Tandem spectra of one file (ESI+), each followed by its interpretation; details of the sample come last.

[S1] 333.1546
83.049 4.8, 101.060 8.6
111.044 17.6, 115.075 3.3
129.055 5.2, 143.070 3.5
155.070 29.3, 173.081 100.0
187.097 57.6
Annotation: C15H25O8+; most likely C15H24O8 as [M+H]+. No structure assigned. Class: Carboxylic acids and derivatives. Elutes at 419 s.
Fragment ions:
- 83.049 C5H7O+
- 101.060 C5H9O2+
- 111.044 C6H7O2+
- 155.070 C8H11O3+
- 173.081 C8H13O4+
- 187.097 C9H15O4+

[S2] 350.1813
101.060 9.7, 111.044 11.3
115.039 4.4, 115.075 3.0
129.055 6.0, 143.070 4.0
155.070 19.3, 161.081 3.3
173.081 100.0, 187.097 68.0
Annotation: C15H28NO8+; most likely C15H24O8 as [M+NH4]+. No structure assigned. Class: Carboxylic acids and derivatives. Elutes at 422 s.
Fragment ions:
- 101.060 C5H9O2+
- 111.044 C6H7O2+
- 115.039 C5H7O3+
- 155.070 C8H11O3+
- 173.081 C8H13O4+
- 187.097 C9H15O4+

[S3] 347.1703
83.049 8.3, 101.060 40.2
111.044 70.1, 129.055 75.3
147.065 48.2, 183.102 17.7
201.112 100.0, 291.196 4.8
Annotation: Ion formula C16H27O8+; adduct and structure open. Elutes at 415 s.
Fragment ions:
- 83.049 C5H7O+
- 101.060 C5H9O2+
- 111.044 C6H7O2+
- 147.065 C6H11O4+
- 183.102 C10H15O3+
- 201.112 C10H17O4+

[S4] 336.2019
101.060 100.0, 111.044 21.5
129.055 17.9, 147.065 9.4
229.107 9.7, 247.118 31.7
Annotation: Ion formula C15H30NO7+; adduct and structure open. Elutes at 425 s.
Fragment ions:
- 101.060 C5H9O2+
- 111.044 C6H7O2+
- 147.065 C6H11O4+
- 247.118 C11H19O6+ (C4H11NO lost)

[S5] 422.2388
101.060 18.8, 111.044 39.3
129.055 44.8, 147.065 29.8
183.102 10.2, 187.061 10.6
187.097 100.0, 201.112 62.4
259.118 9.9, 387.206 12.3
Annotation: C19H36NO9+; most likely C19H32O9 as [M+NH4]+. No structure assigned. Elutes at 421 s.
Fragment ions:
- 101.060 C5H9O2+
- 111.044 C6H7O2+
- 147.065 C6H11O4+
- 183.102 C10H15O3+
- 187.061 C8H11O5+
- 187.097 C9H15O4+
- 201.112 C10H17O4+
- 259.118 C12H19O6+

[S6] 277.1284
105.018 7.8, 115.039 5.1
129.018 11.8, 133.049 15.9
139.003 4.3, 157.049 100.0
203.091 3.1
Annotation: Neutral formula C12H20O7 ([M+H]+); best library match Triethyl citrate, SMILES CCOC(=O)CC(O)(CC(=O)OCC)C(=O)OCC. Compound class: Carboxylic acids and derivatives. Elutes at 419 s.
Fragment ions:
- 105.018 C3H5O4+
- 115.039 C5H7O3+
- 129.018 C5H5O4+
- 133.049 C5H9O4+
- 157.049 C7H9O4+
- 203.091 C9H15O5+ (C3H6O2 lost)

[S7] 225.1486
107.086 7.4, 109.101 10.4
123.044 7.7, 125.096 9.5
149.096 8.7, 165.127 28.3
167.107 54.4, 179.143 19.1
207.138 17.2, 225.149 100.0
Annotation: C13H21O3+; most likely C13H20O3 as [M+H]+. No structure assigned. Elutes at 414 s.
Fragment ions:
- 107.086 C8H11+
- 109.101 C8H13+
- 123.044 C7H7O2+
- 125.096 C8H13O+
- 149.096 C10H13O+ (C3H8O2 lost)
- 165.127 C11H17O+ (C2H4O2 lost)
- 167.107 C10H15O2+ (C3H6O lost)
- 179.143 C12H19O+ (CH2O2 lost)
- 207.138 C13H19O2+ (H2O lost)
- 225.149 C13H21O3+ precursor
Chance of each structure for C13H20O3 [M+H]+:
- 0.07 CC(=O)CC(=O)C12OC1(C)CCCC2(C)C (in silico)
- 0.06 CC(=O)C=CC12OC1(C)CC(O)CC2(C)C
- 0.87 other

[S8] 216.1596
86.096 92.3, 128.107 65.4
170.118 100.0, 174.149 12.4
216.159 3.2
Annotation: Ethyl 3-(N-butylacetamido)propionate, CCCCN(CCC(=O)OCC)C(C)=O; C11H21NO3, [M+H]+. No standard was run. Elutes at 421 s.
Fragment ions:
- 86.096 C5H12N+
- 128.107 C7H14NO+ (C4H8O2 lost)
- 170.118 C9H16NO2+ (C2H6O lost)
- 174.149 C9H20NO2+ (C2H2O lost)
- 216.159 C11H22NO3+ precursor
Chance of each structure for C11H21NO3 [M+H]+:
- 0.96 Ethyl 3-(N-butylacetamido)propionate, CCCCN(CCC(=O)OCC)C(C)=O
- 0.04 other

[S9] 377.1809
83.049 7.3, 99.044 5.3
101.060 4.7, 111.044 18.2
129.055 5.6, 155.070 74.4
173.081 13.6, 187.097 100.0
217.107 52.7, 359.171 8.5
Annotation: Ion formula C17H29O9+; adduct and structure open. Class: Carboxylic acids and derivatives. Elutes at 422 s.
Fragment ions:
- 83.049 C5H7O+
- 99.044 C5H7O2+
- 101.060 C5H9O2+
- 111.044 C6H7O2+
- 155.070 C8H11O3+
- 173.081 C8H13O4+
- 187.097 C9H15O4+
- 217.107 C10H17O5+
- 359.171 C17H27O8+ (H2O lost)

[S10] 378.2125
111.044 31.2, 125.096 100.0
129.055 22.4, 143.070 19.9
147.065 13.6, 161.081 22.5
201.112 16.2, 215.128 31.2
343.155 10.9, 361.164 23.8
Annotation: C17H32NO8+; most likely C17H28O8 as [M+NH4]+. No structure assigned. Class: Carboxylic acids and derivatives. Elutes at 417 s.
Fragment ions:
- 111.044 C6H7O2+
- 125.096 C8H13O+
- 143.070 C7H11O3+
- 147.065 C6H11O4+
- 161.081 C7H13O4+
- 201.112 C10H17O4+
- 215.128 C11H19O4+

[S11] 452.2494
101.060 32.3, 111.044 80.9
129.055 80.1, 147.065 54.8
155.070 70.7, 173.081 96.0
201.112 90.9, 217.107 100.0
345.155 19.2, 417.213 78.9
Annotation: C20H38NO10+; most likely C20H34O10 as [M+NH4]+. No structure assigned. Elutes at 415 s.
Fragment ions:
- 101.060 C5H9O2+
- 111.044 C6H7O2+
- 147.065 C6H11O4+
- 155.070 C8H11O3+
- 173.081 C8H13O4+
- 201.112 C10H17O4+
- 217.107 C10H17O5+
- 417.213 C20H33O9+ (H2O + NH3 lost)

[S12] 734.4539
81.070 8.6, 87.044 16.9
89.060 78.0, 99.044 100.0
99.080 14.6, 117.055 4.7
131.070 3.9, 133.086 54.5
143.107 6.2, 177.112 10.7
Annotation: C33H68NO16+; most likely C33H64O16 as [M+NH4]+. No structure assigned. Elutes at 423 s.
Fragment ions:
- 81.070 C6H9+
- 87.044 C4H7O2+
- 89.060 C4H9O2+
- 99.044 C5H7O2+
- 99.080 C6H11O+
- 117.055 C5H9O3+
- 133.086 C6H13O3+
- 143.107 C8H15O2+
- 177.112 C8H17O4+

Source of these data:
Source given for the study: environmental samples
Mass spectrometer: Q Exactive
Study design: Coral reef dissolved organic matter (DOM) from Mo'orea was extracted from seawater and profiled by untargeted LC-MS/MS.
Setting: coral reef, Mo'orea
Method: Q Exactive LC-MS/MS, PPL extract
Material: seawater DOM (PPL extract)
Title: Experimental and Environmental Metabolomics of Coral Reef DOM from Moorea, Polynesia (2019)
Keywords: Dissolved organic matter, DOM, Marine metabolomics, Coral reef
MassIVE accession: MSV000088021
